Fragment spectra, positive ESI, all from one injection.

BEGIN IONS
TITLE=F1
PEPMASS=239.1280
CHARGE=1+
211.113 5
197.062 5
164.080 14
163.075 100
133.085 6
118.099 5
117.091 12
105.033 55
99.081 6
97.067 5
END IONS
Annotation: Likely formula C13H18O4 ([M+H]+, ion C13H19O4+). Class: Benzene and substituted derivatives. Estimated probability 0.92. Elutes at 4.7 min.
Peak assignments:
- m/z 163.075 C10H11O2+ loss of C3H8O2
- m/z 133.085 C6H13O3+
- m/z 117.091 C6H13O2+
- m/z 105.033 C7H5O+
- m/z 99.081 C6H11O+
Chance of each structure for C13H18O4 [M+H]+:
- 1-(2-hydroxypropoxy)propan-2-yl benzoate, CC(O)COCC(C)OC(=O)c1ccccc1: 0.30
- 3-(3-hydroxypropoxy)propyl benzoate, O=C(OCCCOCCCO)c1ccccc1: 0.12
- 2-(2-hydroxypropoxy)propyl benzoate, CC(O)COC(C)COC(=O)c1ccccc1: 0.06
- 1-(1-hydroxypropan-2-yloxy)propan-2-yl benzoate, CC(CO)OCC(C)OC(=O)c1ccccc1: 0.06
- 2-(1-hydroxypropan-2-yloxy)propyl benzoate, CC(CO)OC(C)COC(=O)c1ccccc1: 0.03
- none of these: 0.43

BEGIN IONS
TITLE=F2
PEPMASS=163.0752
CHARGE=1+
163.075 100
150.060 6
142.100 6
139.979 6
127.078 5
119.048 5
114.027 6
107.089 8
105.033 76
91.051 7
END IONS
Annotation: Likely formula C10H10O2 ([M+H]+, ion C10H11O2+). Estimated probability 0.91. Elutes at 5.9 min.
Peak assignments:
- m/z 163.075 precursor
- m/z 119.048 C8H7O+ loss of C2H4O
- m/z 105.033 C7H5O+ loss of C3H6O
Chance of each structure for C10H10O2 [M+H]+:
- Benzoylacetone, CC(=O)CC(=O)c1ccccc1: 0.17
- 3-methyl-2,4-benzodioxepine, CC1OC=c2ccccc2=CO1: 0.17
- 5-ethoxy-2-benzofuran, CCOc1ccc2cocc2c1: 0.13
- Allyl benzoate, C=CCOC(=O)c1ccccc1: 0.13
- none of these: 0.40

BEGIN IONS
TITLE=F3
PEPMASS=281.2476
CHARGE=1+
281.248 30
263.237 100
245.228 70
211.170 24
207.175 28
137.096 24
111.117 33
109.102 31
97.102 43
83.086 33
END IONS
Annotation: Composition C18H33O2+; not identified further. Estimated probability 1.00. Elutes at 6.2 min.
Peak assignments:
- m/z 281.248 precursor
- m/z 263.237 C18H31O+ loss of H2O
- m/z 245.228 C18H29+ loss of 2 H2O
- m/z 211.170 C13H23O2+ loss of C5H10
- m/z 207.175 C14H23O+ loss of C4H10O
- m/z 137.096 C9H13O+
- m/z 111.117 C8H15+
- m/z 109.102 C8H13+
- m/z 97.102 C7H13+
- m/z 83.086 C6H11+

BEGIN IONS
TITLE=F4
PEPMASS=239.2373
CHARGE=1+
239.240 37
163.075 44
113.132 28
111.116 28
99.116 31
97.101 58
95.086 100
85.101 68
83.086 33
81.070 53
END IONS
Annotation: Composition C16H31O+; not identified further. Estimated probability 1.00. Elutes at 7.7 min.
Peak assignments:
- m/z 239.240 precursor
- m/z 113.132 C8H17+
- m/z 111.116 C8H15+
- m/z 99.116 C7H15+
- m/z 97.101 C7H13+
- m/z 95.086 C7H11+
- m/z 85.101 C6H13+
- m/z 83.086 C6H11+
- m/z 81.070 C6H9+

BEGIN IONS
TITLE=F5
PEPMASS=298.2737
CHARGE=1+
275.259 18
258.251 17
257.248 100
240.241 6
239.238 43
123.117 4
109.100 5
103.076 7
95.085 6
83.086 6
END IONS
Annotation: Composition C18H36NO2+; not identified further. Estimated probability 0.95. Elutes at 7.7 min.
Peak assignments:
- m/z 257.248 C16H33O2+ loss of C2H3N
- m/z 239.238 C16H31O+ loss of C2H5NO
- m/z 109.100 C8H13+
- m/z 103.076 C5H11O2+
- m/z 95.085 C7H11+
- m/z 83.086 C6H11+

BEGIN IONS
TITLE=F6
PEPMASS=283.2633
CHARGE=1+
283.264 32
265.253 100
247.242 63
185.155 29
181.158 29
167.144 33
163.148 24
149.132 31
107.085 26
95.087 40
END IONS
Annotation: Composition C18H35O2+; not identified further. Estimated probability 1.00. Elutes at 7.8 min.
Peak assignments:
- m/z 283.264 precursor
- m/z 265.253 C18H33O+ loss of H2O
- m/z 247.242 C18H31+ loss of 2 H2O
- m/z 185.155 C11H21O2+ loss of C7H14
- m/z 181.158 C12H21O+
- m/z 167.144 C11H19O+
- m/z 149.132 C11H17+
- m/z 107.085 C8H11+

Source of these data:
Source: Homo sapiens
Mass spectrometer: maXis (Bruker Daltonics maXis series)
Preparation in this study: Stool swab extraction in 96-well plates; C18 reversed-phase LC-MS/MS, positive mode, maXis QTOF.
Material: human stool
Project: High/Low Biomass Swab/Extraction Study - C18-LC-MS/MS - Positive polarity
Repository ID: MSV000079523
